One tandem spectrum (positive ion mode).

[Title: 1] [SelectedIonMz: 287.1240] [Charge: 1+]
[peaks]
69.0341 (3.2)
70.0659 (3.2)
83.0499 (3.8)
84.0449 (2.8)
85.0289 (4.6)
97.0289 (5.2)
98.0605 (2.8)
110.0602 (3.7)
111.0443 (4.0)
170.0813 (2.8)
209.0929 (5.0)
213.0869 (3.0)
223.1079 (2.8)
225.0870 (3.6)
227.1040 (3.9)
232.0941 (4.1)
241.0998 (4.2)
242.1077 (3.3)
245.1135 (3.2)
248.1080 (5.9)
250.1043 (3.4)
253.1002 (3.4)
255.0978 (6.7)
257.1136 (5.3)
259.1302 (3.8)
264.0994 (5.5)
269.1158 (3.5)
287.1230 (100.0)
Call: The ion is C12H19N2O6+. This ion alone may not settle the call. Estimated probability 0.96. Retention time: 53 s.
Peak assignments: 287.1230 = C12H19N2O6+ precursor; 259.1302 = C11H19N2O5+; 257.1136 = C11H17N2O5+; 255.0978 = C11H15N2O5+; 245.1135 = C10H17N2O5+; 227.1040 = C10H15N2O4+; 225.0870 = C10H13N2O4+; 223.1079 = C11H15N2O3+; 213.0869 = C9H13N2O4+; 209.0929 = C10H13N2O3+; 170.0813 = C8H12NO3+; 111.0443 = C6H7O2+; 110.0602 = C6H8NO+; 98.0605 = C5H8NO+; 97.0289 = C5H5O2+; 85.0289 = C4H5O2+; 84.0449 = C4H6NO+; 83.0499 = C5H7O+; 70.0659 = C4H8N+; 69.0341 = C4H5O+

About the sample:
Source given for the study: environmental samples
Preparation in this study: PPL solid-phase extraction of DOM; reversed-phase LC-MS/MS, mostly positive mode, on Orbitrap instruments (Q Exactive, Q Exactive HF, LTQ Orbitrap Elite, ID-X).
Material: algae extract 5% in marine DOM
Extract: PPL solid-phase extraction
Method: laboratory 7
Study: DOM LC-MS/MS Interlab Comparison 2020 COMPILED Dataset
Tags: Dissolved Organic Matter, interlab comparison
